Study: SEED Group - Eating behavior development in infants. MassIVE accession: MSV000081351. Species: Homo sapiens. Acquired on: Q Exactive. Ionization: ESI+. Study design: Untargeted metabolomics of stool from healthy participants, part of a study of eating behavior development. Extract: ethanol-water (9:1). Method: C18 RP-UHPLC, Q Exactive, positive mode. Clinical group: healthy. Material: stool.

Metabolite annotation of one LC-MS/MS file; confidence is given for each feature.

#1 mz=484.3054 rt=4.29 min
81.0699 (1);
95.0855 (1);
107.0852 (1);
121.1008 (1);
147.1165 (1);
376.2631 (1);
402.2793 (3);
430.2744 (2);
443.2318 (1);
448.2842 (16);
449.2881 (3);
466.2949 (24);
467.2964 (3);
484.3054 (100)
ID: Ion formula C29H42NO5+; adduct and structure open. Confidence 0.97.
Fragment ions: 95.0855: C7H11+; 402.2793: C28H36NO+ loss of CH6O4; 430.2744: C29H36NO2+ loss of 3 H2O; 448.2842: C29H38NO3+ loss of 2 H2O; 466.2949: C29H40NO4+ loss of H2O; 484.3054: precursor

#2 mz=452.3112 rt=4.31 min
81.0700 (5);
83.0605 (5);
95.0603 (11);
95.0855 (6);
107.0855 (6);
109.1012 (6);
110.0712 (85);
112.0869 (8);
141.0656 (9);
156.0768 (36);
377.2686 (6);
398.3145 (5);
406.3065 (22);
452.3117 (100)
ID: Ion C24H42N3O5+, likely [M+H]+ of C24H41N3O5; structure open. Class: Carboxylic acids and derivatives. Confidence 0.86.
Fragment ions: 81.0700: C6H9+; 83.0605: C4H7N2+; 95.0603: C5H7N2+; 95.0855: C7H11+; 107.0855: C8H11+; 109.1012: C8H13+; 110.0712: C5H8N3+; 112.0869: C5H10N3+; 141.0656: C6H9N2O2+; 156.0768: C6H10N3O2+; 377.2686: C23H37O4+ loss of CH5N3O; 406.3065: C23H40N3O3+ loss of CH2O2; 452.3117: precursor
Possible structures for C24H41N3O5 [M+H]+ (probability): O=C(O)CCCCCCCCCCCCCCCCC(=O)NC(Cc1cnc[nH]1)C(=O)O (in silico), p=9%; O=C(CCCCCCCC1OC1CCCCCCCCO)NC(Cc1cnc[nH]1)C(=O)O (in silico), p=5%; not listed, p=86%

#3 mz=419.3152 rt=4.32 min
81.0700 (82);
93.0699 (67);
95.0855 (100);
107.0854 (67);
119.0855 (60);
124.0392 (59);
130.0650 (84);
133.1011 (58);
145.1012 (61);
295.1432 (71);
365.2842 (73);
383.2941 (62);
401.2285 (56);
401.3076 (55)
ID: Ion formula C26H43O4+; adduct and structure open. Class: Steroids and steroid derivatives. Confidence 0.99.
Fragment ions: 81.0700: C6H9+; 93.0699: C7H9+; 95.0855: C7H11+; 107.0854: C8H11+; 119.0855: C9H11+; 133.1011: C10H13+; 145.1012: C11H13+; 365.2842: C26H37O+ loss of 3 H2O; 383.2941: C26H39O2+ loss of 2 H2O

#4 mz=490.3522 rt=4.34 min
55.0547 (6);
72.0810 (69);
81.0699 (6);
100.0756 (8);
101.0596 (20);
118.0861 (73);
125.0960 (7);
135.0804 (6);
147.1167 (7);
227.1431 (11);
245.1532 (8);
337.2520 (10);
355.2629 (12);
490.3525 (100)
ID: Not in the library, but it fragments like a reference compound (CC(C)C(NC(=O)CCC(C)C1CCC2C3CCC4CC(O)CCC4(C)C3CCC12C)C(=O)O) offset by +13.9793 = +O -H2. Ion C29H48NO5+, neutral C29H47NO5. The link is tentative.
Fragment ions: 55.0547: C4H7+; 72.0810: C4H10N+; 81.0699: C6H9+; 118.0861: C5H12NO2+; 135.0804: C9H11O+; 147.1167: C11H15+; 227.1431: C16H19O+; 355.2629: C24H35O2+; 490.3525: precursor

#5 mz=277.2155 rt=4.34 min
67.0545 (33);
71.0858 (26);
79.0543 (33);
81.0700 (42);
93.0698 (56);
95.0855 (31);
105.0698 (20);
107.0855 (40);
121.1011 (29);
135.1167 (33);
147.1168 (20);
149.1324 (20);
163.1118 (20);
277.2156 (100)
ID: Ion formula C18H29O2+; adduct and structure open. Confidence 1.00.
Fragment ions: 67.0545: C5H7+; 71.0858: C5H11+; 79.0543: C6H7+; 81.0700: C6H9+; 93.0698: C7H9+; 95.0855: C7H11+; 105.0698: C8H9+; 107.0855: C8H11+; 121.1011: C9H13+; 135.1167: C10H15+; 147.1168: C11H15+; 149.1324: C11H17+; 163.1118: C11H15O+; 277.2156: precursor

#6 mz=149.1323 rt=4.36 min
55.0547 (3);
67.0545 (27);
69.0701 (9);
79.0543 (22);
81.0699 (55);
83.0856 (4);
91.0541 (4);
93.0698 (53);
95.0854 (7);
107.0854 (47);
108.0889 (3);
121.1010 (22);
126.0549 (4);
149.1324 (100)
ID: Ion formula C11H17+; adduct and structure open. Confidence 1.00.
Fragment ions: 55.0547: C4H7+ loss of C7H10; 67.0545: C5H7+ loss of C6H10; 69.0701: C5H9+ loss of C6H8; 79.0543: C6H7+ loss of C5H10; 81.0699: C6H9+ loss of C5H8; 83.0856: C6H11+ loss of C5H6; 91.0541: C7H7+ loss of C4H10; 93.0698: C7H9+ loss of C4H8; 95.0854: C7H11+ loss of C4H6; 107.0854: C8H11+ loss of C3H6; 121.1010: C9H13+ loss of C2H4; 149.1324: precursor

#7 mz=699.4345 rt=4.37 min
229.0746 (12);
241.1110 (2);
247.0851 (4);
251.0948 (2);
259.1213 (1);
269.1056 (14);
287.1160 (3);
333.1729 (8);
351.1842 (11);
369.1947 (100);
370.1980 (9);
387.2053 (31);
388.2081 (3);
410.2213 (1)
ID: Not annotated.

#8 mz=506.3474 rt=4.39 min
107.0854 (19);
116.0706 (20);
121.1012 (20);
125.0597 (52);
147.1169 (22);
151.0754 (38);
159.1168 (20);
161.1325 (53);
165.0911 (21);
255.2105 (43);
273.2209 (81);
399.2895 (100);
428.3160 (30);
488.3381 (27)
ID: Best ion formula, uncertain: C29H48NO6+. Another ion of the same compound would help confirm this. Confidence 0.81.
Fragment ions: 107.0854: C8H11+; 116.0706: C5H10NO2+; 121.1012: C9H13+; 125.0597: C7H9O2+; 147.1169: C11H15+; 151.0754: C9H11O2+; 159.1168: C12H15+; 161.1325: C12H17+; 165.0911: C10H13O2+; 255.2105: C19H27+; 273.2209: C19H29O+; 399.2895: C26H39O3+; 428.3160: C27H42NO3+ loss of C2H6O3; 488.3381: C29H46NO5+ loss of H2O

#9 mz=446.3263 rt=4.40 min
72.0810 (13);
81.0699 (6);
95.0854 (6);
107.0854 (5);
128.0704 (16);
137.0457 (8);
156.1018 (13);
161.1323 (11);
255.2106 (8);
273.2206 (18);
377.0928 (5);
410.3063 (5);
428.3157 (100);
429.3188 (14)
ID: Ion formula C27H44NO4+; adduct and structure open. Class: Steroids and steroid derivatives. Confidence 1.00.
Fragment ions: 72.0810: C4H10N+; 81.0699: C6H9+; 95.0854: C7H11+; 107.0854: C8H11+; 128.0704: C6H10NO2+; 156.1018: C8H14NO2+; 161.1323: C12H17+; 255.2106: C19H27+; 273.2206: C19H29O+; 410.3063: C27H40NO2+ loss of 2 H2O; 428.3157: C27H42NO3+ loss of H2O

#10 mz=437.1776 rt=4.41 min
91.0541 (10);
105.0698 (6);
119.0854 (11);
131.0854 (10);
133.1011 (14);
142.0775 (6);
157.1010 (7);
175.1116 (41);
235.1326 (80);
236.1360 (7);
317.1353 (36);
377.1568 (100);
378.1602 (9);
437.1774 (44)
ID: Ion C20H30NaO9+, likely [M+Na]+ of C20H30O9; structure open. Class: Carboxylic acids and derivatives. Confidence 0.99.
Fragment ions: 91.0541: C7H7+; 105.0698: C8H9+; 119.0854: C9H11+; 131.0854: C10H11+; 133.1011: C10H13+; 157.1010: C12H13+; 175.1116: C12H15O+; 235.1326: C14H19O3+; 317.1353: C16H22NaO5+; 377.1568: C18H26NaO7+ loss of C2H4O2; 437.1774: precursor
Possible structures for C20H30O9 [M+Na]+ (probability): C=C(CCOC(C)=O)CC1CC(OC(C)=O)C(OC(C)=O)C(CCOC(C)=O)O1, p=11%; CC(=O)OC(C)CC(CC(CC1CC2CC(CC(=O)O2)O1)OC(C)=O)OC(C)=O (in silico), p=9%; CC(=O)OC(C)CC(CC(CC1CC(OC(C)=O)C=CO1)OC(C)=O)OC(C)=O (in silico), p=5%; C=CC(CC(COC(C)=O)OC(C)=O)OC(C=C)CC(COC(C)=O)OC(C)=O, p=4%; not listed, p=71%

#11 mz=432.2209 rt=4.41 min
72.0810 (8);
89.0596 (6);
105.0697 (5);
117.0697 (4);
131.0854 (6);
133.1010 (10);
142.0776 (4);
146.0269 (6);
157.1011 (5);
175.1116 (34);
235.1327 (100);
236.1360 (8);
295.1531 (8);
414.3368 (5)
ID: Ion C20H34NO9+, likely [M+NH4]+ of C20H30O9; structure open. Class: Carboxylic acids and derivatives. Confidence 0.98.
Fragment ions: 89.0596: C4H9O2+; 105.0697: C8H9+; 131.0854: C10H11+; 133.1010: C10H13+; 157.1011: C12H13+; 175.1116: C12H15O+; 235.1327: C14H19O3+; 295.1531: C16H23O5+

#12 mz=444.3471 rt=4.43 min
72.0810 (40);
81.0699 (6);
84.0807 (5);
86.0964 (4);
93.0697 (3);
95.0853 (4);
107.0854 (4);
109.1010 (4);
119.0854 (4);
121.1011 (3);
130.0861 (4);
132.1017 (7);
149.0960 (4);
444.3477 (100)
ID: Ion formula C28H46NO3+; adduct and structure open. Confidence 0.97.
Fragment ions: 72.0810: C4H10N+; 81.0699: C6H9+; 84.0807: C5H10N+; 86.0964: C5H12N+; 93.0697: C7H9+; 95.0853: C7H11+; 107.0854: C8H11+; 109.1010: C8H13+; 119.0854: C9H11+; 121.1011: C9H13+; 130.0861: C6H12NO2+; 132.1017: C6H14NO2+; 149.0960: C10H13O+; 444.3477: precursor

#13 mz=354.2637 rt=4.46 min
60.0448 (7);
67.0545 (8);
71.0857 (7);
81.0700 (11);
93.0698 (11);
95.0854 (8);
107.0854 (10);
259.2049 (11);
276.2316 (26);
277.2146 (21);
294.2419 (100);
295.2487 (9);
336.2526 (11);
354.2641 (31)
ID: Ion formula C20H36NO4+; adduct and structure open. Confidence 1.00.
Fragment ions: 60.0448: C2H6NO+; 67.0545: C5H7+; 71.0857: C5H11+; 81.0700: C6H9+; 93.0698: C7H9+; 95.0854: C7H11+; 107.0854: C8H11+; 259.2049: C18H27O+ loss of C2H9NO3; 276.2316: C18H30NO+ loss of C2H6O3; 294.2419: C18H32NO2+ loss of C2H4O2; 336.2526: C20H34NO3+ loss of H2O; 354.2641: precursor

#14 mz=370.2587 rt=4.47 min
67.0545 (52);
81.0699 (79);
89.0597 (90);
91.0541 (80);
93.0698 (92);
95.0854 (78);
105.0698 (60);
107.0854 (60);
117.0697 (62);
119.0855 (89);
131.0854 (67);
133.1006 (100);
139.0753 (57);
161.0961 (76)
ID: Ion formula C20H36NO5+; adduct and structure open. Confidence 1.00.
Fragment ions: 67.0545: C5H7+; 81.0699: C6H9+; 91.0541: C7H7+; 93.0698: C7H9+; 95.0854: C7H11+; 105.0698: C8H9+; 107.0854: C8H11+; 117.0697: C9H9+; 119.0855: C9H11+; 131.0854: C10H11+; 133.1006: C10H13+; 139.0753: C8H11O2+; 161.0961: C11H13O+

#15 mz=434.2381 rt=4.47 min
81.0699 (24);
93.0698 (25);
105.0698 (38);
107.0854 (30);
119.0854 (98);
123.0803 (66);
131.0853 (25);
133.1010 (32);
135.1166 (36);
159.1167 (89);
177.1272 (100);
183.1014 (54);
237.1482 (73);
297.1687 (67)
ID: Ion C20H36NO9+, likely [M+NH4]+ of C20H32O9; structure open. Class: Carboxylic acids and derivatives. Confidence 1.00.
Fragment ions: 81.0699: C6H9+; 93.0698: C7H9+; 105.0698: C8H9+; 107.0854: C8H11+; 119.0854: C9H11+; 123.0803: C8H11O+; 131.0853: C10H11+; 133.1010: C10H13+; 135.1166: C10H15+; 159.1167: C12H15+; 177.1272: C12H17O+; 183.1014: C10H15O3+; 237.1482: C14H21O3+; 297.1687: C16H25O5+

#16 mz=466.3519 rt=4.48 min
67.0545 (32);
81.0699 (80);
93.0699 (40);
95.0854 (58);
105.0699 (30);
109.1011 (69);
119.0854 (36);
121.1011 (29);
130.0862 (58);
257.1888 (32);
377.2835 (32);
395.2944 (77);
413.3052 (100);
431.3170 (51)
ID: Ion formula C27H48NO5+; adduct and structure open. Class: Steroids and steroid derivatives. Confidence 0.99.
Fragment ions: 67.0545: C5H7+; 81.0699: C6H9+; 93.0699: C7H9+; 95.0854: C7H11+; 105.0699: C8H9+; 109.1011: C8H13+; 119.0854: C9H11+; 121.1011: C9H13+; 377.2835: C27H37O+ loss of H11NO4; 395.2944: C27H39O2+ loss of H9NO3; 413.3052: C27H41O3+ loss of 2 H2O + NH3; 431.3170: C27H43O4+ loss of H2O + NH3

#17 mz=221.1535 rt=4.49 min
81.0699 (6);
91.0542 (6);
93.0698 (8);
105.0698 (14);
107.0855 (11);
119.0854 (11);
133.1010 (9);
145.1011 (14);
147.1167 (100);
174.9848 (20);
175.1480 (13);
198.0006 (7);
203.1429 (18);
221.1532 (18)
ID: Ion formula C14H21O2+; adduct and structure open. Confidence 1.00.
Fragment ions: 81.0699: C6H9+; 91.0542: C7H7+; 93.0698: C7H9+; 105.0698: C8H9+; 107.0855: C8H11+; 119.0854: C9H11+; 133.1010: C10H13+ loss of C4H8O2; 145.1011: C11H13+ loss of C3H8O2; 147.1167: C11H15+ loss of C3H6O2; 175.1480: C13H19+ loss of CH2O2; 203.1429: C14H19O+ loss of H2O; 221.1532: precursor

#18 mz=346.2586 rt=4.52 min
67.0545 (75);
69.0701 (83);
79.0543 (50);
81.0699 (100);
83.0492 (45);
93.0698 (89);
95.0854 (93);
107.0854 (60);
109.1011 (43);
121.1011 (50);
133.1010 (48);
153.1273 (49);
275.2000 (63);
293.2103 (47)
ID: Ion formula C18H36NO5+; adduct and structure open. Confidence 1.00.
Fragment ions: 67.0545: C5H7+; 69.0701: C5H9+; 79.0543: C6H7+; 81.0699: C6H9+; 83.0492: C5H7O+; 93.0698: C7H9+; 95.0854: C7H11+; 107.0854: C8H11+; 109.1011: C8H13+; 121.1011: C9H13+; 133.1010: C10H13+; 153.1273: C10H17O+; 275.2000: C18H27O2+ loss of H9NO3; 293.2103: C18H29O3+ loss of 2 H2O + NH3

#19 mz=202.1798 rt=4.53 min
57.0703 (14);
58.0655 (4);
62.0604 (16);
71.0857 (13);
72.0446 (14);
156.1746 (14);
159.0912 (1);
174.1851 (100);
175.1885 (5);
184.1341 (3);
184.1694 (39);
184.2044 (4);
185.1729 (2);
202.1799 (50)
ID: Ion C11H24NO2+, likely [M+H]+ of C11H23NO2; structure open. Class: Carboxylic acids and derivatives. Confidence 0.99.
Fragment ions: 57.0703: C4H9+; 62.0604: C2H8NO+; 71.0857: C5H11+; 72.0446: C3H6NO+; 156.1746: C10H22N+ loss of CH2O2; 174.1851: C10H24NO+ loss of CO; 184.1694: C11H22NO+ loss of H2O; 202.1799: precursor
Possible structures for C11H23NO2 [M+H]+ (probability): CCCCCCCCN(C=O)CCO (in silico), p=19%; not listed, p=81%

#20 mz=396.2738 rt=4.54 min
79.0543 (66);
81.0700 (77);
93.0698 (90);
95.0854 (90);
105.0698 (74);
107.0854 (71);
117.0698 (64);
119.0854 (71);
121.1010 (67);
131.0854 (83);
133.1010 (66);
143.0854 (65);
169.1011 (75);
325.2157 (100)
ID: Ion formula C22H38NO5+; adduct and structure open. Confidence 1.00.
Fragment ions: 79.0543: C6H7+; 81.0700: C6H9+; 93.0698: C7H9+; 95.0854: C7H11+; 105.0698: C8H9+; 107.0854: C8H11+; 117.0698: C9H9+; 119.0854: C9H11+; 121.1010: C9H13+; 131.0854: C10H11+; 133.1010: C10H13+; 143.0854: C11H11+; 169.1011: C13H13+; 325.2157: C22H29O2+ loss of H9NO3
